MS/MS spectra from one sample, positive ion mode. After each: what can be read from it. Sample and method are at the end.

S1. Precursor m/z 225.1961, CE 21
mz=225.1961 | rel=1000 | annotation=C13H25N2O+ precursor
mz=100.1120 | rel=55 | annotation=C6H14N+
mz=102.1277 | rel=54 | annotation=C6H16N+
mz=143.1180 | rel=12 | annotation=C7H15N2O+
mz=88.1119 | rel=9 | annotation=C5H14N+
mz=111.1165 | rel=6 | annotation=C8H15+
What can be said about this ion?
[M+H]+ of C13H24N2O: Dicyclohexylurea, O=C(NC1CCCCC1)NC1CCCCC1. Eluted at 12.1 min.
Possible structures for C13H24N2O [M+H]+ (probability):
- Dicyclohexylurea, O=C(NC1CCCCC1)NC1CCCCC1: 92%
- not listed: 8%

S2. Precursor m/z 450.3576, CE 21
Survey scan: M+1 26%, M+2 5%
mz=60.0808 | rel=1000 | annotation=C3H10N+
mz=450.3577 | rel=137 | annotation=C27H48NO4+ precursor
mz=391.2838 | rel=50 | annotation=C24H39O4+
mz=149.0233 | rel=35
mz=71.0856 | rel=17
mz=167.0341 | rel=17
Identity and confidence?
The ion is C27H48NO4+. Eluted at 12.0 min.

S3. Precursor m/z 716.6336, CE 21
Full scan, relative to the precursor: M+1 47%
mz=369.3515 | rel=1000 | annotation=C27H45+
mz=203.0851 | rel=54 | annotation=C16H11+
mz=716.6337 | rel=49 | annotation=C49H82NO2+ precursor
mz=147.1171 | rel=49 | annotation=C11H15+
mz=135.1168 | rel=32
mz=161.1325 | rel=31
mz=287.2732 | rel=28
mz=243.2103 | rel=22
mz=370.3548 | rel=21
mz=175.1479 | rel=19
mz=109.1011 | rel=19
mz=215.1798 | rel=16
mz=149.1331 | rel=16
mz=307.6867 | rel=16
Best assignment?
Lipid: CE 22:5 (C49H78O2, [M+NH4]+). Eluted at 12.0 min.

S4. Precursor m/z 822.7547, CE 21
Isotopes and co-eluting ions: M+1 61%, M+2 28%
mz=822.7531 | rel=1000 | annotation=C51H100NO6+ precursor
mz=549.4862 | rel=589 | annotation=C35H65O4+
mz=551.5021 | rel=556 | annotation=C35H67O4+
mz=523.4719 | rel=169 | annotation=C33H63O4+
mz=577.5173 | rel=167 | annotation=C37H69O4+
mz=239.2363 | rel=76 | annotation=C16H31O+
mz=521.4573 | rel=63 | annotation=C33H61O4+
mz=219.2101 | rel=60 | annotation=C16H27+
mz=237.1633 | rel=57 | annotation=C18H21+
mz=102.0647 | rel=52
mz=289.8894 | rel=51
mz=95.1224 | rel=51
mz=432.2313 | rel=46
Annotation?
Lipid: TG 48:1 (C51H96O6, [M+NH4]+). Eluted at 11.9 min.

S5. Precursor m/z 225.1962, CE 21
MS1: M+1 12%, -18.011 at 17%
mz=225.1961 | rel=1000 | annotation=C13H25N2O+ precursor
mz=100.1120 | rel=61 | annotation=C6H14N+
mz=102.1276 | rel=56 | annotation=C6H16N+
mz=88.1121 | rel=7 | annotation=C5H14N+
mz=143.1182 | rel=6 | annotation=C7H15N2O+
mz=163.0369 | rel=5
mz=200.2153 | rel=5
mz=64.9247 | rel=5
Best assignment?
[M+H]+ of C13H24N2O: Dicyclohexylurea, O=C(NC1CCCCC1)NC1CCCCC1. Eluted at 11.9 min.
Possible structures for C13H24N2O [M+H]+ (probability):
- Dicyclohexylurea, O=C(NC1CCCCC1)NC1CCCCC1: 92%
- not listed: 8%

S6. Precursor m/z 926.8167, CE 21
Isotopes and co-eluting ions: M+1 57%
mz=629.5494 | rel=1000 | annotation=C41H73O4+
mz=603.5341 | rel=597 | annotation=C39H71O4+
mz=601.5173 | rel=132 | annotation=C39H69O4+
mz=631.5667 | rel=82 | annotation=C41H75O4+
mz=265.2524 | rel=76 | annotation=C18H33O+
mz=629.6118 | rel=70
mz=627.5248 | rel=60
mz=607.5543 | rel=59
mz=911.8006 | rel=59
mz=630.5563 | rel=50
mz=184.0727 | rel=50
mz=247.2429 | rel=44 | annotation=C18H31+
mz=561.0997 | rel=43
mz=109.1013 | rel=42 | annotation=C8H13+
Which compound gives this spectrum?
C59H108NO6+; most likely C59H104O6 as [M+NH4]+. No structure assigned. Eluted at 12.5 min.

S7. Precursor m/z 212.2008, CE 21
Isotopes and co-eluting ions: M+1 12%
mz=212.2008 | rel=1000 | annotation=C13H26NO+ precursor
mz=140.1435 | rel=88 | annotation=C9H18N+
mz=203.0856 | rel=51
mz=152.1431 | rel=48 | annotation=C10H18N+
mz=112.1122 | rel=32 | annotation=C7H14N+
mz=86.0964 | rel=31 | annotation=C5H12N+
mz=72.0808 | rel=31 | annotation=C4H10N+
mz=170.1538 | rel=25 | annotation=C10H20NO+
mz=154.1590 | rel=24 | annotation=C10H20N+
mz=70.0651 | rel=15 | annotation=C4H8N+
mz=84.0808 | rel=12 | annotation=C5H10N+
mz=152.9541 | rel=10
Annotation?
The ion is C13H26NO+. Eluted at 12.5 min.

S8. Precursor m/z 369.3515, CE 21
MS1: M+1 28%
mz=369.3515 | rel=1000 | annotation=C27H45+ precursor
mz=161.1324 | rel=49 | annotation=C12H17+
mz=147.1169 | rel=47 | annotation=C11H15+
mz=135.1167 | rel=34 | annotation=C10H15+
mz=175.1480 | rel=27 | annotation=C13H19+
mz=109.1012 | rel=25 | annotation=C8H13+
mz=215.1792 | rel=23 | annotation=C16H23+
mz=243.2106 | rel=20 | annotation=C18H27+
mz=95.0855 | rel=18 | annotation=C7H11+
mz=149.1324 | rel=17 | annotation=C11H17+
mz=203.1792 | rel=16 | annotation=C15H23+
mz=259.2412 | rel=15 | annotation=C19H31+
mz=189.1636 | rel=15 | annotation=C14H21+
mz=287.2726 | rel=14 | annotation=C21H35+
What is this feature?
The ion is C27H45+. May be an in-source fragment. Eluted at 11.9 min.

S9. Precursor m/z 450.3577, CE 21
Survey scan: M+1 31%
mz=60.0808 | rel=1000 | annotation=C3H10N+
mz=450.3574 | rel=129 | annotation=C27H48NO4+ precursor
mz=391.2844 | rel=74 | annotation=C24H39O4+
mz=149.0233 | rel=36
mz=167.0335 | rel=13
mz=411.2369 | rel=11
What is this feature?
The ion is C27H48NO4+. Eluted at 12.3 min.

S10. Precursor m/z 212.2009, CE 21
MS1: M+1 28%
mz=212.2008 | rel=1000 | annotation=C13H26NO+ precursor
mz=140.1434 | rel=119 | annotation=C9H18N+
mz=152.1431 | rel=70 | annotation=C10H18N+
mz=112.1120 | rel=44 | annotation=C7H14N+
mz=72.0808 | rel=42 | annotation=C4H10N+
mz=170.1537 | rel=31 | annotation=C10H20NO+
mz=86.0964 | rel=27 | annotation=C5H12N+
mz=70.0652 | rel=26 | annotation=C4H8N+
mz=154.1593 | rel=16 | annotation=C10H20N+
mz=58.0651 | rel=14 | annotation=C3H8N+
Identity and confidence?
The ion is C13H26NO+. Eluted at 12.1 min.

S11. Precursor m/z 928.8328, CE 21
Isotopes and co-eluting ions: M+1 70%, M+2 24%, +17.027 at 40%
mz=928.8325 | rel=1000 | annotation=C59H110NO6+ precursor
mz=629.5499 | rel=627 | annotation=C41H73O4+
mz=603.5339 | rel=318 | annotation=C39H71O4+
mz=601.5170 | rel=64
mz=655.5659 | rel=53 | annotation=C43H75O4+
mz=605.5484 | rel=52 | annotation=C39H73O4+
mz=627.5334 | rel=51 | annotation=C41H71O4+
mz=631.5668 | rel=46 | annotation=C41H75O4+
mz=339.2896 | rel=36 | annotation=C21H39O3+
mz=265.2530 | rel=35 | annotation=C18H33O+
mz=577.5150 | rel=25
mz=657.5837 | rel=23
mz=109.1015 | rel=19
mz=630.5525 | rel=18
Best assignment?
[M+NH4]+ of TG 56:4, C59H106O6 (rule-based lipid annotation). Eluted at 12.5 min.

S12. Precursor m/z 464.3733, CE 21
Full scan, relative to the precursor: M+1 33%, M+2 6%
mz=74.0964 | rel=1000 | annotation=C4H12N+
mz=464.3723 | rel=86 | annotation=C28H50NO4+ precursor
mz=391.2832 | rel=22
mz=149.0233 | rel=16
mz=57.0699 | rel=13
mz=165.8570 | rel=11
mz=443.3847 | rel=11
Annotation?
Best ion formula, uncertain: C28H50NO4+. Eluted at 12.2 min.

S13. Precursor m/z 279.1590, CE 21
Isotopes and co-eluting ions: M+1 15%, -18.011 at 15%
mz=149.0233 | rel=1000 | annotation=C8H5O3+
mz=150.0266 | rel=931
mz=167.0337 | rel=415 | annotation=C8H7O4+
mz=168.0373 | rel=389
mz=71.0855 | rel=123 | annotation=C5H11+
mz=57.0700 | rel=96 | annotation=C4H9+
mz=72.0890 | rel=66
mz=271.7888 | rel=63
mz=258.7585 | rel=55
Annotation?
C16H23O4+; most likely C16H22O4 as [M+H]+. No structure assigned. Class: Benzene and substituted derivatives. Eluted at 12.1 min.

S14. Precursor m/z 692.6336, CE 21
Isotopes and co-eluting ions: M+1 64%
mz=369.3516 | rel=1000 | annotation=C27H45+
mz=692.6332 | rel=64 | annotation=C47H82NO2+ precursor
mz=161.1327 | rel=54 | annotation=C12H17+
mz=147.1172 | rel=40 | annotation=C11H15+
mz=243.2113 | rel=31
mz=338.4166 | rel=23
mz=203.1787 | rel=22
mz=177.1647 | rel=22
mz=135.1171 | rel=21
mz=175.1483 | rel=21
mz=382.8486 | rel=21
mz=542.5909 | rel=19
mz=197.0832 | rel=18
Which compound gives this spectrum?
Level 3: CE 20:3 | C47H78O2 | [M+NH4]+. Eluted at 12.1 min.

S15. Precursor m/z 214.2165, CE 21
mz=214.2166 | rel=1000 | annotation=C13H28NO+ precursor
mz=154.1590 | rel=354 | annotation=C10H20N+
mz=203.0853 | rel=80
mz=158.0272 | rel=67
mz=141.0006 | rel=39
mz=133.9292 | rel=19
mz=170.7895 | rel=17
Annotation?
C13H28NO+; most likely C13H27NO as [M+H]+. No structure assigned. Eluted at 12.5 min.

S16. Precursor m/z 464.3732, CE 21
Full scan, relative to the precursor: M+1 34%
mz=74.0964 | rel=1000 | annotation=C4H12N+
mz=464.3730 | rel=70 | annotation=C28H50NO4+ precursor
mz=391.2843 | rel=21
mz=57.0699 | rel=13
mz=149.0235 | rel=10
mz=218.9375 | rel=10
mz=189.0383 | rel=10
mz=73.0572 | rel=10
Best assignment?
Best ion formula, uncertain: C28H50NO4+. Eluted at 12.4 min.

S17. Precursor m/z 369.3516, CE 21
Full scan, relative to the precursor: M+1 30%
mz=369.3513 | rel=1000 | annotation=C27H45+ precursor
mz=161.1323 | rel=54 | annotation=C12H17+
mz=147.1168 | rel=45 | annotation=C11H15+
mz=135.1167 | rel=36 | annotation=C10H15+
mz=175.1480 | rel=24 | annotation=C13H19+
mz=109.1013 | rel=22 | annotation=C8H13+
mz=149.1321 | rel=20 | annotation=C11H17+
mz=95.0855 | rel=19 | annotation=C7H11+
mz=243.2105 | rel=18 | annotation=C18H27+
mz=203.1792 | rel=18 | annotation=C15H23+
mz=203.0819 | rel=17
mz=215.1797 | rel=17 | annotation=C16H23+
mz=257.2266 | rel=15 | annotation=C19H29+
mz=259.2419 | rel=14 | annotation=C19H31+
What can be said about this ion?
The ion is C27H45+. May be an in-source fragment. Eluted at 12.1 min.

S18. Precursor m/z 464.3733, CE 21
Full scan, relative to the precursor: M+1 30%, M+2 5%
mz=74.0964 | rel=1000 | annotation=C4H12N+
mz=464.3723 | rel=75 | annotation=C28H50NO4+ precursor
mz=57.0699 | rel=30
mz=391.2840 | rel=18
mz=149.0230 | rel=13
mz=110.0803 | rel=10
mz=169.8783 | rel=10
Which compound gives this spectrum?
Best ion formula, uncertain: C28H50NO4+. Eluted at 12.1 min.

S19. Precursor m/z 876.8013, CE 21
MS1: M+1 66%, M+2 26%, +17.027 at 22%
mz=579.5254 | rel=1000
mz=578.5220 | rel=997
mz=605.5413 | rel=525
mz=604.5374 | rel=370
mz=577.5178 | rel=330 | annotation=C37H69O4+
mz=603.5356 | rel=126 | annotation=C39H71O4+
mz=265.2525 | rel=74 | annotation=C18H33O+
mz=606.5522 | rel=56
mz=266.2563 | rel=51
mz=607.5573 | rel=51
mz=95.0856 | rel=48 | annotation=C7H11+
mz=109.1011 | rel=47 | annotation=C8H13+
mz=576.5090 | rel=24
mz=240.2402 | rel=23
Which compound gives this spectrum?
Lipid: TG 52:2 (C55H102O6, [M+NH4]+). Eluted at 12.3 min.

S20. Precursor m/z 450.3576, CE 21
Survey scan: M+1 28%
mz=60.0808 | rel=1000 | annotation=C3H10N+
mz=450.3567 | rel=113 | annotation=C27H48NO4+ precursor
mz=391.2841 | rel=62 | annotation=C24H39O4+
mz=149.0234 | rel=34
mz=259.2089 | rel=10
mz=373.1224 | rel=10
Identity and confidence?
The ion is C27H48NO4+. Eluted at 12.5 min.

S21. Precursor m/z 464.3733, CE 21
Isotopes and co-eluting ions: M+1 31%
mz=74.0964 | rel=1000 | annotation=C4H12N+
mz=464.3741 | rel=79 | annotation=C28H50NO4+ precursor
mz=57.0700 | rel=29
mz=391.2844 | rel=18
mz=149.0235 | rel=12
mz=217.2523 | rel=10
mz=332.9041 | rel=10
What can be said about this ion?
Best ion formula, uncertain: C28H50NO4+. Eluted at 11.9 min.

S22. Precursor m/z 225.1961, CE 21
mz=225.1961 | rel=1000 | annotation=C13H25N2O+ precursor
mz=100.1121 | rel=54 | annotation=C6H14N+
mz=102.1277 | rel=39 | annotation=C6H16N+
mz=202.0896 | rel=9
mz=88.1121 | rel=6 | annotation=C5H14N+
What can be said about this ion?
[M+H]+ of C13H24N2O: Dicyclohexylurea, O=C(NC1CCCCC1)NC1CCCCC1. Eluted at 12.4 min.
Possible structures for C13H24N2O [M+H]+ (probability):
- Dicyclohexylurea, O=C(NC1CCCCC1)NC1CCCCC1: 92%
- not listed: 8%

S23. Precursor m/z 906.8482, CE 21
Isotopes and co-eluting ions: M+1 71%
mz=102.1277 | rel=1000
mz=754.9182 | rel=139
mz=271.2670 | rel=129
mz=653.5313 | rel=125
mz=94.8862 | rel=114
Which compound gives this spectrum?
The ion is C57H112NO6+. Eluted at 12.2 min.

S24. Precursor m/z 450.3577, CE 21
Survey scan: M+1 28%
mz=60.0808 | rel=1000 | annotation=C3H10N+
mz=450.3573 | rel=122 | annotation=C27H48NO4+ precursor
mz=391.2843 | rel=54 | annotation=C24H39O4+
mz=149.0235 | rel=39
mz=167.0337 | rel=13
mz=71.0856 | rel=13
What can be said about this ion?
The ion is C27H48NO4+. Eluted at 12.2 min.

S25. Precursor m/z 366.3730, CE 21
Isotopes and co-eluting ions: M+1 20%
mz=366.3731 | rel=1000 | annotation=C24H48NO+ precursor
mz=284.2949 | rel=87 | annotation=C18H38NO+
mz=105.8690 | rel=8
mz=202.0672 | rel=7
Identity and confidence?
The ion is C24H48NO+. Eluted at 12.0 min.

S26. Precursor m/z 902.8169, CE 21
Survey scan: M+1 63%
mz=902.8172 | rel=1000 | annotation=C57H108NO6+ precursor
mz=603.5338 | rel=354 | annotation=C39H71O4+
mz=629.5495 | rel=246 | annotation=C41H73O4+
mz=601.5187 | rel=140 | annotation=C39H69O4+
mz=551.5030 | rel=104 | annotation=C35H67O4+
mz=579.5351 | rel=89 | annotation=C37H71O4+
mz=605.5496 | rel=85 | annotation=C39H73O4+
mz=577.5209 | rel=67
mz=95.0856 | rel=46 | annotation=C7H11+
mz=631.5647 | rel=34 | annotation=C41H75O4+
mz=885.7922 | rel=29 | annotation=C57H105O6+
mz=604.5344 | rel=29
mz=109.1011 | rel=29 | annotation=C8H13+
mz=97.1012 | rel=26 | annotation=C7H13+
What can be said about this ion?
triacylglycerol; TG 54:3; C57H104O6; [M+NH4]+. Eluted at 12.5 min.

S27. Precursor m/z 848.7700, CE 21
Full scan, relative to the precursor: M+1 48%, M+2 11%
mz=848.7699 | rel=1000 | annotation=C53H102NO6+ precursor
mz=575.5031 | rel=480 | annotation=C37H67O4+
mz=577.5187 | rel=415 | annotation=C37H69O4+
mz=549.4876 | rel=349 | annotation=C35H65O4+
mz=551.5023 | rel=104 | annotation=C35H67O4+
mz=313.2741 | rel=43 | annotation=C19H37O3+
mz=603.5349 | rel=32 | annotation=C39H71O4+
mz=547.4708 | rel=30 | annotation=C35H63O4+
mz=578.5225 | rel=29
mz=95.0854 | rel=27 | annotation=C7H11+
mz=186.1849 | rel=26 | annotation=C11H24NO+
mz=576.5058 | rel=26
mz=339.2902 | rel=25 | annotation=C21H39O3+
mz=577.4609 | rel=24
Which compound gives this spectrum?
Level 3: TG 50:2 | C53H98O6 | [M+NH4]+. Eluted at 12.0 min.

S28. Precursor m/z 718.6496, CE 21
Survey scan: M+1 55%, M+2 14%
mz=370.3550 | rel=1000
mz=371.3586 | rel=699
mz=369.3510 | rel=524 | annotation=C27H45+
mz=597.0933 | rel=87
mz=287.3367 | rel=77
mz=368.3468 | rel=75
mz=436.3046 | rel=73
mz=625.2284 | rel=72
mz=184.0731 | rel=71
mz=163.1537 | rel=70
mz=129.1228 | rel=66
mz=78.8732 | rel=65
mz=176.1520 | rel=65
What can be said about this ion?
Lipid: CE 22:4 (C49H80O2, [M+NH4]+). Eluted at 12.3 min.

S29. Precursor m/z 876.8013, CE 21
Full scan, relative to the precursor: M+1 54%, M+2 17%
mz=876.8010 | rel=1000 | annotation=C55H106NO6+ precursor
mz=577.5185 | rel=632 | annotation=C37H69O4+
mz=603.5336 | rel=345 | annotation=C39H71O4+
mz=605.5497 | rel=156 | annotation=C39H73O4+
mz=575.5024 | rel=149 | annotation=C37H67O4+
mz=579.5338 | rel=90 | annotation=C37H71O4+
mz=551.5024 | rel=45 | annotation=C35H67O4+
mz=578.5220 | rel=37
mz=214.2163 | rel=33 | annotation=C13H28NO+
mz=95.0856 | rel=31 | annotation=C7H11+
mz=121.1009 | rel=31 | annotation=C9H13+
mz=109.1011 | rel=29 | annotation=C8H13+
mz=549.4862 | rel=26 | annotation=C35H65O4+
mz=265.2525 | rel=24
Best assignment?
Lipid: TG 52:2 (C55H102O6, [M+NH4]+). Eluted at 12.4 min.

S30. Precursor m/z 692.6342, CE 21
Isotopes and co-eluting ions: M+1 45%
mz=369.3514 | rel=1000 | annotation=C27H45+
mz=692.6311 | rel=87 | annotation=C47H82NO2+ precursor
mz=161.1326 | rel=65 | annotation=C12H17+
mz=370.3564 | rel=36
mz=135.1169 | rel=34
mz=310.0325 | rel=30
mz=334.7137 | rel=24
Annotation?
Level 3: CE 20:3 | C47H78O2 | [M+NH4]+. Eluted at 11.9 min.

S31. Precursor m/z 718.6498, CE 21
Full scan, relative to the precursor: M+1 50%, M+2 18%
mz=369.3516 | rel=1000 | annotation=C27H45+
mz=718.6508 | rel=83 | annotation=C49H84NO2+ precursor
mz=147.1167 | rel=61 | annotation=C11H15+
mz=161.1324 | rel=57 | annotation=C12H17+
mz=370.3558 | rel=38
mz=135.1169 | rel=35
mz=259.2419 | rel=21
mz=121.1010 | rel=20
mz=175.1480 | rel=17
mz=95.0855 | rel=17
mz=189.1647 | rel=15
mz=233.2268 | rel=15
mz=184.0733 | rel=14
mz=243.2113 | rel=14
Identity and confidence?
cholesteryl ester; CE 22:4; C49H80O2; [M+NH4]+. Eluted at 12.2 min.

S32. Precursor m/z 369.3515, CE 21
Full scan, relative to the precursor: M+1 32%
mz=369.3516 | rel=1000 | annotation=C27H45+ precursor
mz=161.1325 | rel=59 | annotation=C12H17+
mz=147.1169 | rel=44 | annotation=C11H15+
mz=135.1168 | rel=34 | annotation=C10H15+
mz=149.1324 | rel=27 | annotation=C11H17+
mz=175.1482 | rel=27 | annotation=C13H19+
mz=109.1010 | rel=22 | annotation=C8H13+
mz=243.2113 | rel=21 | annotation=C18H27+
mz=95.0856 | rel=21 | annotation=C7H11+
mz=233.2265 | rel=17 | annotation=C17H29+
mz=259.2422 | rel=16 | annotation=C19H31+
mz=81.0698 | rel=16 | annotation=C6H9+
mz=203.1794 | rel=15 | annotation=C15H23+
mz=215.1794 | rel=15 | annotation=C16H23+
Annotation?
The ion is C27H45+. Class: Steroids and steroid derivatives. May be an in-source fragment. Eluted at 12.4 min.

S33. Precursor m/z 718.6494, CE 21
mz=369.3510 | rel=1000 | annotation=C27H45+
mz=540.1444 | rel=261
mz=486.5424 | rel=261
mz=377.9636 | rel=257
mz=234.8280 | rel=250
mz=344.6692 | rel=245
mz=234.7529 | rel=206
mz=309.8044 | rel=206
mz=94.8990 | rel=205
Which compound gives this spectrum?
Level 3: CE 22:4 | C49H80O2 | [M+NH4]+. Eluted at 12.4 min.

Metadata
Species: Homo sapiens; human cytomegalovirus
Mass spectrometer: Thermo Orbitrap Exploris 240
Preparation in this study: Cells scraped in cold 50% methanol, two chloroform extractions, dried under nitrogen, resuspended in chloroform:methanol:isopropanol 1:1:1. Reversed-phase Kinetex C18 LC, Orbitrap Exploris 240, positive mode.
Time: 72 hours post infection
Strain: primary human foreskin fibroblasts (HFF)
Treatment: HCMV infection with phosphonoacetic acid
Method: positive mode, reversed phase C18
Dose: 100 ug/mL
Material: cultured primary fibroblast cells
Dataset: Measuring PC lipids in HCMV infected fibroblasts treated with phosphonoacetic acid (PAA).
